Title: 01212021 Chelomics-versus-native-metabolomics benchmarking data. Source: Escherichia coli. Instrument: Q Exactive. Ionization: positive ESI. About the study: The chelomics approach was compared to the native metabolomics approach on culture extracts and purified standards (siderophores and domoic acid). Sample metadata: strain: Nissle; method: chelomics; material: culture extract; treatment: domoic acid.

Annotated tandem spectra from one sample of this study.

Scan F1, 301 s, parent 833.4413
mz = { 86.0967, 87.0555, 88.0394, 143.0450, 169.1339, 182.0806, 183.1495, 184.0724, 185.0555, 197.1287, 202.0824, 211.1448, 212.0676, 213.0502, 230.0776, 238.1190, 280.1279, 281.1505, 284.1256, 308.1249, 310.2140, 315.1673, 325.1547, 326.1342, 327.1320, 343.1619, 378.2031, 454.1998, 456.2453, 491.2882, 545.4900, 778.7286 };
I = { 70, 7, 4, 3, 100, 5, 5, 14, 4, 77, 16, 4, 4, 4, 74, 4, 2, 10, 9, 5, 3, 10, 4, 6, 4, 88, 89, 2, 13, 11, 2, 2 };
assignment = ["C5H12N+", "C3H7N2O+", "", "", "C9H17N2O+", "C9H12NO3+", "C10H19N2O+", "C7H10N3O3+", "", "C10H17N2O2+", "C7H12N3O4+", "C11H19N2O2+", "", "C8H9N2O5+", "C8H12N3O5+", "C11H16N3O3+", "", "", "", "", "", "", "", "C14H20N3O6+", "C14H15N8O2+", "", "", "", "", "", "", ""]
ID: Likely formula C39H60N8O12 ([M+H]+, ion C39H61N8O12+).

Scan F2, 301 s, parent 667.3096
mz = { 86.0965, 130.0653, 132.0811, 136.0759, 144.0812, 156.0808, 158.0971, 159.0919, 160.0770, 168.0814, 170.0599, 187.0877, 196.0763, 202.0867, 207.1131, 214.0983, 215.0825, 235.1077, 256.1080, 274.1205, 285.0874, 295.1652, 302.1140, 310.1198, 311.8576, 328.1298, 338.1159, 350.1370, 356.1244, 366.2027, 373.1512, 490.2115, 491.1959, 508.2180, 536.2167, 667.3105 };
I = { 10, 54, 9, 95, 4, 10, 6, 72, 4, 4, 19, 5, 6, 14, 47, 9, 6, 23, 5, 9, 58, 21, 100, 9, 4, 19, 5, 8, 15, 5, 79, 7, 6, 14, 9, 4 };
assignment = ["C5H12N+", "C9H8N+", "C9H10N+", "C8H10NO+", "C10H10N+", "C11H10N+", "C11H12N+", "C10H11N2+", "", "", "C11H8NO+", "C11H11N2O+", "C13H10NO+", "C12H12NO2+", "C11H15N2O2+", "C12H12N3O+", "C12H11N2O2+", "C12H15N2O3+", "C14H14N3O2+", "", "C15H13N2O4+", "C15H23N2O4+", "C15H16N3O4+", "C17H16N3O3+", "", "C17H18N3O4+", "", "", "C18H18N3O5+", "C18H28N3O5+", "", "C31H28N3O3+ (C2H15N3O6 lost)", "C31H27N2O4+ (C2H16N4O5 lost)", "C26H30N5O6+ (C7H13NO3 lost)", "", "C33H43N6O9+ precursor"]
ID: Likely formula C33H42N6O9 ([M+H]+, ion C33H43N6O9+). Class: Polypeptides.

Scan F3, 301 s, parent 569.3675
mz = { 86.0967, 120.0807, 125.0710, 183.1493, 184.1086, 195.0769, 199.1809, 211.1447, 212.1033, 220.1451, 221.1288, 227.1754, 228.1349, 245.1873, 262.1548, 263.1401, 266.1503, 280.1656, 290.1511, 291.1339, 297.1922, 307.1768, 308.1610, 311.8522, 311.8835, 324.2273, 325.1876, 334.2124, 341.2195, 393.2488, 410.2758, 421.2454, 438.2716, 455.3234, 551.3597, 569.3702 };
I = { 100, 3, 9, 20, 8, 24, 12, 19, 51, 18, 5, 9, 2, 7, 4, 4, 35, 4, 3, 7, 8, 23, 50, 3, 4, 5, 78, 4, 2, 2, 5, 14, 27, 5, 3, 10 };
assignment = ["C5H12N+", "", "C6H9N2O+", "C10H19N2O+", "C8H14N3O2+", "C9H11N2O3+", "C11H23N2O+", "C11H19N2O2+", "C9H14N3O3+", "C12H18N3O+", "C12H17N2O2+", "C12H23N2O2+", "", "C12H25N2O3+", "", "", "C13H20N3O3+", "", "", "C15H19N2O4+", "", "", "C15H22N3O4+", "", "", "", "C15H25N4O4+", "", "", "", "C20H36N5O4+ (C7H13NO3 lost)", "C21H33N4O5+ (C6H16N2O2 lost)", "C21H36N5O5+ (C6H13NO2 lost)", "C23H43N4O5+ (C4H6N2O2 lost)", "", "C27H49N6O7+ precursor"]
ID: Likely formula C27H48N6O7 ([M+H]+, ion C27H49N6O7+).

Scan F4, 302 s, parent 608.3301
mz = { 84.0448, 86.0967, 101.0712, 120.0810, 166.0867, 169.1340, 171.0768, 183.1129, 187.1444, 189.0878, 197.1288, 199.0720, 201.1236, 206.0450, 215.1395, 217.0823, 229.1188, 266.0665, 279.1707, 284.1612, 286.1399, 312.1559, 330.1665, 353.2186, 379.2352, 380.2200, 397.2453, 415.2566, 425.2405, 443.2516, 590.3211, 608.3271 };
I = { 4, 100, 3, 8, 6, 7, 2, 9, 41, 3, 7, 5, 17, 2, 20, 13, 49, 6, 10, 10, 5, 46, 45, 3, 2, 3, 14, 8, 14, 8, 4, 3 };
assignment = ["", "C5H12N+", "", "C8H10N+", "C9H12NO2+", "C9H17N2O+", "", "C9H15N2O2+", "C9H19N2O2+", "", "C10H17N2O2+", "C8H11N2O4+", "C9H17N2O3+", "", "C10H19N2O3+", "C8H13N2O5+", "C10H17N2O4+", "", "C15H23N2O3+", "C13H22N3O4+", "C12H20N3O5+", "C14H22N3O5+", "C14H24N3O6+", "", "", "", "", "C19H35N4O6+ (C10H11NO3 lost)", "C20H33N4O6+ (C9H13NO3 lost)", "C20H35N4O7+ (C9H11NO2 lost)", "", "C29H46N5O9+ precursor"]
ID: Likely formula C29H45N5O9 ([M+H]+, ion C29H46N5O9+).

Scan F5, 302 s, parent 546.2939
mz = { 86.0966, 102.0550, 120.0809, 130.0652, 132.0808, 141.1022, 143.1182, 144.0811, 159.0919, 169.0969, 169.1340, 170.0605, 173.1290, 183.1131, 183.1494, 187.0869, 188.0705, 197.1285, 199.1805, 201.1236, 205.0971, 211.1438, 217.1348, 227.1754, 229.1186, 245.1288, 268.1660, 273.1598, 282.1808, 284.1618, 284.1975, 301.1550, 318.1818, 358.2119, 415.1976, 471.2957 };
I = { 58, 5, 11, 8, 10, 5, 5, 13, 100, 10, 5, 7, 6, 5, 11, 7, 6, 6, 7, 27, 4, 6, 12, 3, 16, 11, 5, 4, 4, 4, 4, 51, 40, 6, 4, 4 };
assignment = ["C5H12N+", "C4H8NO2+", "C8H10N+", "C9H8N+", "C9H10N+", "C7H13N2O+", "C7H15N2O+", "C10H10N+", "C10H11N2+", "C8H13N2O2+", "C9H17N2O+", "C11H8NO+", "C8H17N2O2+", "C9H15N2O2+", "C10H19N2O+", "C11H11N2O+", "C11H10NO2+", "C10H17N2O2+", "C11H23N2O+", "C9H17N2O3+", "", "C11H19N2O2+", "C13H17N2O+", "", "C10H17N2O4+", "C14H17N2O2+", "C13H22N3O3+", "C16H21N2O2+", "C14H24N3O3+", "C13H22N3O4+", "", "C17H21N2O3+", "C17H24N3O3+", "C20H28N3O3+ (C7H12N2O4 lost)", "C21H27N4O5+ (C6H13NO2 lost)", ""]
ID: Composition C27H40N5O7+; not identified further. This ion alone may not settle the call.

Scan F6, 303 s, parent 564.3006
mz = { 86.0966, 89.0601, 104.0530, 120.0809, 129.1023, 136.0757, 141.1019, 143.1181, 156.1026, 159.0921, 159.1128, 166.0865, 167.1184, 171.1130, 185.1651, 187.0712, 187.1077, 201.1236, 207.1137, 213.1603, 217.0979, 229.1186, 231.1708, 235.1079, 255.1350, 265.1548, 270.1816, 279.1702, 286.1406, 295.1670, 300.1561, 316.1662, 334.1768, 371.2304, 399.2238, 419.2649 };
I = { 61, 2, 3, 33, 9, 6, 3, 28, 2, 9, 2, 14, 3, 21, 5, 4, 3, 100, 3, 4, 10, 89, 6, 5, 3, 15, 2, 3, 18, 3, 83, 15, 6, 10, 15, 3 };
assignment = ["C5H12N+", "", "", "C8H10N+", "C6H13N2O+", "C8H10NO+", "", "C7H15N2O+", "", "C10H11N2+", "", "C9H12NO2+", "", "C8H15N2O2+", "C10H21N2O+", "", "", "C9H17N2O3+", "", "", "C12H13N2O2+", "C10H17N2O4+", "C11H23N2O3+", "C12H15N2O3+", "", "C14H21N2O3+", "", "", "C12H20N3O5+", "", "C13H22N3O5+", "C17H22N3O3+", "C17H24N3O4+", "C17H31N4O5+ (C10H11NO3 lost)", "C18H31N4O6+ (C9H11NO2 lost)", ""]
ID: Likely formula C27H41N5O8 ([M+H]+, ion C27H42N5O8+).

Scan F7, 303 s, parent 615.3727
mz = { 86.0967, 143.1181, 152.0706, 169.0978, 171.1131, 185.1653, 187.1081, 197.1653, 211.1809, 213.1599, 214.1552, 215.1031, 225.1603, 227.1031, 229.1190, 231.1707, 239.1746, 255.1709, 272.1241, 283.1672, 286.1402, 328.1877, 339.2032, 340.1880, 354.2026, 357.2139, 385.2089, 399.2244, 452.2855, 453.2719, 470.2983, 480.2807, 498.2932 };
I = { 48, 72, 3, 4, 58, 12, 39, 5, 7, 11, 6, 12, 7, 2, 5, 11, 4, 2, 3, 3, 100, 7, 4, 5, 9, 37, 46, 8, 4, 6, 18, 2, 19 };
assignment = ["C5H12N+", "C7H15N2O+", "", "", "C8H15N2O2+", "C10H21N2O+", "C8H15N2O3+", "C11H21N2O+", "C12H23N2O+", "C11H21N2O2+", "C10H20N3O2+", "C9H15N2O4+", "C12H21N2O2+", "", "", "C11H23N2O3+", "", "", "", "", "C12H20N3O5+", "C15H26N3O5+", "", "C16H26N3O5+", "C17H28N3O5+", "", "C17H29N4O6+", "C18H31N4O6+", "", "C22H37N4O6+ (C6H14N2O3 lost)", "C22H40N5O6+ (C6H11NO3 lost)", "", "C23H40N5O7+ (C5H11NO2 lost)"]
ID: Likely formula C28H50N6O9 ([M+H]+, ion C28H51N6O9+). Class: Carboxylic acids and derivatives.

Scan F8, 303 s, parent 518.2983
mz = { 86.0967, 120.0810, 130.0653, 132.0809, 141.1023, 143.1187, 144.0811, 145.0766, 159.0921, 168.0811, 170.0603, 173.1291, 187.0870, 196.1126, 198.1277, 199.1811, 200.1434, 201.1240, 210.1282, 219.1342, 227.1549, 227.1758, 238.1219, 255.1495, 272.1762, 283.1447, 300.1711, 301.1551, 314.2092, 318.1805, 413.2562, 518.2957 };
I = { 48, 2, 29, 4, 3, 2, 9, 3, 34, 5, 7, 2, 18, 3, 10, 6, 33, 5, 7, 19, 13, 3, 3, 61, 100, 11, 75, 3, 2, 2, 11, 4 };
assignment = ["C5H12N+", "", "C9H8N+", "C9H10N+", "", "", "C10H10N+", "", "C10H11N2+", "C12H10N+", "C11H8NO+", "", "C11H11N2O+", "", "C14H16N+", "C11H23N2O+", "C14H18N+", "C9H17N2O3+", "C15H16N+", "C9H19N2O4+", "C15H19N2+", "", "", "C16H19N2O+", "C16H22N3O+", "C17H19N2O2+", "C17H22N3O2+", "", "", "", "C23H33N4O3+ (C3H7NO3 lost)", "C26H40N5O6+ precursor"]
ID: Likely formula C26H39N5O6 ([M+H]+, ion C26H40N5O6+). Class: Polypeptides.

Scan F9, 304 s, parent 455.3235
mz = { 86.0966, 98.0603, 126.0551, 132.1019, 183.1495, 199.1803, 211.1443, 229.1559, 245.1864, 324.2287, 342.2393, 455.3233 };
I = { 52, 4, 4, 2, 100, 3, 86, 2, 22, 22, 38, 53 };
assignment = ["C5H12N+", "C5H8NO+", "C6H8NO2+", "C6H14NO2+", "C10H19N2O+", "C11H23N2O+", "C11H19N2O2+", "C11H21N2O3+", "C12H25N2O3+", "C17H30N3O3+ (C6H13NO2 lost)", "C17H32N3O4+ (C6H11NO lost)", "C23H43N4O5+ precursor"]
ID: Level 3: related to the [M+H]+ ion of diprotin A, CCC(C)C(N)C(=O)N1CCCC1C(=O)NC(C(=O)O)C(C)CC, with +C6H11NO (+113.0841 Da). So [M+H]+ of C23H42N4O5. Probably a leucine or isoleucine residue added; the site is not known. The formula is firmer than the structure.

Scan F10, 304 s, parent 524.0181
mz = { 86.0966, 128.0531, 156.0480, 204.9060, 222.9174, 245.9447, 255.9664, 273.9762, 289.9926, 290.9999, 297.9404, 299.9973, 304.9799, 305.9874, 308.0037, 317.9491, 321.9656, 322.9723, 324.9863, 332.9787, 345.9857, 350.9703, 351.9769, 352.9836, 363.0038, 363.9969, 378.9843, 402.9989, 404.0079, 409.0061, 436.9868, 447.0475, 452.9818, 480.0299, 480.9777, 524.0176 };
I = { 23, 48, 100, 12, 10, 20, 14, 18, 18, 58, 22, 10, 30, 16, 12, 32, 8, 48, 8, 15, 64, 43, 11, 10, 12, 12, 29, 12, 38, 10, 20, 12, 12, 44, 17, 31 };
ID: No annotation.

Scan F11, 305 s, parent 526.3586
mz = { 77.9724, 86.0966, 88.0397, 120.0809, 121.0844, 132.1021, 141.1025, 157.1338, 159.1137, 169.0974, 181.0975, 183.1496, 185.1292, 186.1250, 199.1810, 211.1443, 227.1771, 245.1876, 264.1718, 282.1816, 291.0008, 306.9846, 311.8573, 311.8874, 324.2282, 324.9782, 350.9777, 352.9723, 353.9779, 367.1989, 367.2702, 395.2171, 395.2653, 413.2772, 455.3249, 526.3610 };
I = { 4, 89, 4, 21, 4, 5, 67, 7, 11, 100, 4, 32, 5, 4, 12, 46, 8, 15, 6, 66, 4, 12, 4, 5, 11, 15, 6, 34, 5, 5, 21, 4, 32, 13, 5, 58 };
assignment = ["", "C5H12N+", "", "C8H10N+", "", "C6H14NO2+", "C7H13N2O+", "C8H17N2O+", "C7H15N2O2+", "C8H13N2O2+", "", "C10H19N2O+", "C9H17N2O2+", "", "C11H23N2O+", "C11H19N2O2+", "", "", "C14H22N3O2+", "C14H24N3O3+", "", "", "", "", "C17H30N3O3+", "", "", "", "", "C17H27N4O5+ (C9H21NO lost)", "C19H35N4O3+ (C7H13NO3 lost)", "", "C20H35N4O4+ (C6H13NO2 lost)", "C20H37N4O5+ (C6H11NO lost)", "", "C26H48N5O6+ precursor"]
ID: Likely formula C26H47N5O6 ([M+H]+, ion C26H48N5O6+). Class: Polypeptides.
Candidates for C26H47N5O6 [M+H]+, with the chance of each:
- CC(C)CC(N)C(=O)N1CCCC1C(=O)NC(C)C(=O)NC(CC(C)C)C(=O)NC(CC(C)C)C(=O)O 0.12
- none of these 0.88

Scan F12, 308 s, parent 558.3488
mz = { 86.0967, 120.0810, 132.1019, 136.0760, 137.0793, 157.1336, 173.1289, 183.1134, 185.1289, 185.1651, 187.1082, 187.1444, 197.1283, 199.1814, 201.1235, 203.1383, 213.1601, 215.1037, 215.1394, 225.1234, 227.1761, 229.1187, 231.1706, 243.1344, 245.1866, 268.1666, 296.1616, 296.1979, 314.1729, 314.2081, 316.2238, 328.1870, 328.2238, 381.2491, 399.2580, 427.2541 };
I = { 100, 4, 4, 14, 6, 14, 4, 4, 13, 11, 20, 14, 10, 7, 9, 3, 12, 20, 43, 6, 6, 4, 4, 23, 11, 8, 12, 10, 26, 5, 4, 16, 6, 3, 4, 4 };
assignment = ["C5H12N+", "C8H10N+", "C6H14NO2+", "C8H10NO+", "", "C8H17N2O+", "C8H17N2O2+", "C9H15N2O2+", "C9H17N2O2+", "C10H21N2O+", "C8H15N2O3+", "C9H19N2O2+", "C10H17N2O2+", "C11H23N2O+", "C9H17N2O3+", "", "C11H21N2O2+", "C9H15N2O4+", "C10H19N2O3+", "C11H17N2O3+", "C12H23N2O2+", "", "C11H23N2O3+", "C11H19N2O4+", "C12H25N2O3+", "C13H22N3O3+", "C14H22N3O4+", "C15H26N3O3+", "", "C15H28N3O4+", "C15H30N3O4+", "C15H26N3O5+", "C16H30N3O4+", "", "", ""]
ID: Likely formula C26H47N5O8 ([M+H]+, ion C26H48N5O8+).

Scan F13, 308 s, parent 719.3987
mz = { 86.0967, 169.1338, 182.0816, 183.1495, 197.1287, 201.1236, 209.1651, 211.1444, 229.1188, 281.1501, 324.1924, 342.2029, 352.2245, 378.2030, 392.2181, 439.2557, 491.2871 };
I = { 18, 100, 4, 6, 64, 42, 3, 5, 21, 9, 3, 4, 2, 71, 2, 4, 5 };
assignment = ["C5H12N+", "C9H17N2O+", "C9H12NO3+", "C10H19N2O+", "C10H17N2O2+", "C9H17N2O3+", "", "C11H19N2O2+", "C10H17N2O4+", "", "", "C16H28N3O5+", "", "C19H28N3O5+", "", "", ""]
ID: Likely formula C35H54N6O10 ([M+H]+, ion C35H55N6O10+). Class: Polypeptides.

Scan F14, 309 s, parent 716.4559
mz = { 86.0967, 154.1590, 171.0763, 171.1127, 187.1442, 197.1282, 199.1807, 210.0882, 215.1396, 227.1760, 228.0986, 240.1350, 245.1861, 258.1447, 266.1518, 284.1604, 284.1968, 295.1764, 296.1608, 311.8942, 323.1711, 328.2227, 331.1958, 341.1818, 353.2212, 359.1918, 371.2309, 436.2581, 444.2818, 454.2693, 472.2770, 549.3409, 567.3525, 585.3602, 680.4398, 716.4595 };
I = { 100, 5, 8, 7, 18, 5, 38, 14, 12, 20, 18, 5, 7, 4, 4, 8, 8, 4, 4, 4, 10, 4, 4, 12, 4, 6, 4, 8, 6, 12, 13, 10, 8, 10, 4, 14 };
assignment = ["C5H12N+", "C10H20N+", "C7H11N2O3+", "C8H15N2O2+", "C9H19N2O2+", "C10H17N2O2+", "C11H23N2O+", "C9H12N3O3+", "C10H19N2O3+", "C12H23N2O2+", "", "C11H18N3O3+", "C12H25N2O3+", "C11H20N3O4+", "", "C13H22N3O4+", "C14H26N3O3+", "", "C14H22N3O4+", "", "", "", "", "", "", "", "", "", "", "C23H38N2O7+•", "C21H38N5O7+", "", "", "C27H49N6O8+ (C6H13NO2 lost)", "", "C33H62N7O10+ precursor"]
ID: Likely formula C33H61N7O10 ([M+H]+, ion C33H62N7O10+). Class: Carboxylic acids and derivatives.

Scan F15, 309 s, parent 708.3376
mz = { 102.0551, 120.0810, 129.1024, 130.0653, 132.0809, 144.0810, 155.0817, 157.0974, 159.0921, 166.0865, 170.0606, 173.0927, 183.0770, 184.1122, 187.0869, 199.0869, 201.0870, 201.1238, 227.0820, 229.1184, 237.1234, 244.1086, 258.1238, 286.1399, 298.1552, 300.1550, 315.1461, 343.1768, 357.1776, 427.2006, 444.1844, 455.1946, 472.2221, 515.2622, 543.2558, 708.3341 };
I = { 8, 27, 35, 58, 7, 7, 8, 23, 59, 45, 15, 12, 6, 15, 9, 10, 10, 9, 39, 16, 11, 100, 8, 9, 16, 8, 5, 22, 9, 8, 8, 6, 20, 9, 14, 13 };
assignment = ["C4H8NO2+", "C8H10N+", "C6H13N2O+", "C9H8N+", "C9H10N+", "C10H10N+", "C7H11N2O2+", "C7H13N2O2+", "C10H11N2+", "C9H12NO2+", "C11H8NO+", "C7H13N2O3+", "C8H11N2O3+", "C13H14N+", "C11H11N2O+", "C12H11N2O+", "C8H13N2O4+", "C9H17N2O3+", "C13H11N2O2+", "C10H17N2O4+", "C12H17N2O3+", "C13H14N3O2+", "C14H16N3O2+", "C12H20N3O5+", "C17H20N3O2+", "C13H22N3O5+", "C16H19N4O3+", "", "C15H25N4O6+", "", "C16H26N7O8+", "", "", "C25H35N6O6+ (C10H11NO3 lost)", "C26H35N6O7+ (C9H11NO2 lost)", "C35H46N7O9+ precursor"]
ID: Likely formula C35H45N7O9 ([M+H]+, ion C35H46N7O9+). Class: Polypeptides.
Candidates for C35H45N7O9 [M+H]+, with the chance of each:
- CC(NC(=O)C(CCC(=O)O)NC(=O)C(NC(=O)CNC(=O)C(N)Cc1c[nH]c2ccccc12)C(C)C)C(=O)NC(Cc1ccccc1)C(=O)O (in silico) 0.12
- none of these 0.88

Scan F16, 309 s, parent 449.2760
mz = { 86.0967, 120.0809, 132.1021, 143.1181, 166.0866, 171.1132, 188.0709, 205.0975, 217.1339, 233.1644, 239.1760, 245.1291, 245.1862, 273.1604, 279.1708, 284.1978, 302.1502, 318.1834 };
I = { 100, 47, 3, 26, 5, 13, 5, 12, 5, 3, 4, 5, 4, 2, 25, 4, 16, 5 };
assignment = ["C5H12N+", "C8H10N+", "", "C7H15N2O+", "C9H12NO2+", "C8H15N2O2+", "C11H10NO2+", "C11H13N2O2+", "C13H17N2O+", "", "", "C14H17N2O2+", "C12H25N2O3+", "", "C15H23N2O3+ (C8H14N2O2 lost)", "C14H26N3O3+ (C9H11NO2 lost)", "C16H20N3O3+ (C7H17NO2 lost)", ""]
ID: Likely formula C23H36N4O5 ([M+H]+, ion C23H37N4O5+). Class: Polypeptides.

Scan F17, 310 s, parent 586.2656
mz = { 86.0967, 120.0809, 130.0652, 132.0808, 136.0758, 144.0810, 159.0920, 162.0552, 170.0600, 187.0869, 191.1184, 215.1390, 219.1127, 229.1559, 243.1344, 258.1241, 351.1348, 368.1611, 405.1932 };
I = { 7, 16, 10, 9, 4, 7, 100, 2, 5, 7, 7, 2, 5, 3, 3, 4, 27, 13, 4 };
assignment = ["C5H12N+", "C8H10N+", "C9H8N+", "C9H10N+", "C8H10NO+", "C10H10N+", "C10H11N2+", "", "C11H8NO+", "C11H11N2O+", "C11H15N2O+", "", "C12H15N2O2+", "", "", "C14H16N3O2+", "C20H19N2O4+", "C20H22N3O4+", "C23H25N4O3+ (C9H11NO3 lost)"]
ID: Likely formula C32H35N5O6 ([M+H]+, ion C32H36N5O6+). Class: Polypeptides.
Candidates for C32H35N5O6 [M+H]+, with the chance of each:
- CC(NC(=O)C(N)Cc1ccccc1)C(=O)NC(Cc1c[nH]c2ccccc12)C(=O)NC(Cc1ccc(O)cc1)C(=O)O (in silico) 0.21
- none of these 0.79

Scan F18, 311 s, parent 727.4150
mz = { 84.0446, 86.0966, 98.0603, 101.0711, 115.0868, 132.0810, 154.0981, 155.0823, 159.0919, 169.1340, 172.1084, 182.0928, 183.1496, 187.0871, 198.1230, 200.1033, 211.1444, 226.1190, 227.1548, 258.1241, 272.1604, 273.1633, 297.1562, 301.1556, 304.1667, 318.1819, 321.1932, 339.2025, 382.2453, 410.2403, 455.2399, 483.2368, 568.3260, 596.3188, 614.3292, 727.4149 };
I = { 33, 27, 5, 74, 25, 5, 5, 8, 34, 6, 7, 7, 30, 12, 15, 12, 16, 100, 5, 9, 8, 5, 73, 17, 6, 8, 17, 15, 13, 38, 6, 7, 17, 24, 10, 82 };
assignment = ["C4H6NO+", "C5H12N+", "C5H8NO+", "C4H9N2O+", "C5H11N2O+", "C9H10N+", "C7H12N3O+", "C7H11N2O2+", "C10H11N2+", "C9H17N2O+", "C7H14N3O2+", "C8H12N3O2+", "C10H19N2O+", "C11H11N2O+", "", "C8H14N3O3+", "C11H19N2O2+", "C10H16N3O3+", "C15H19N2+", "C14H16N3O2+", "C12H22N3O4+", "", "", "C17H21N2O3+", "C16H22N3O3+", "C17H24N3O3+", "C16H25N4O3+", "", "", "C19H32N5O5+", "", "", "", "C30H42N7O6+ (C6H13NO2 lost)", "C30H44N7O7+ (C6H11NO lost)", "C36H55N8O8+ precursor"]
ID: Likely formula C36H54N8O8 ([M+H]+, ion C36H55N8O8+). Class: Polypeptides.
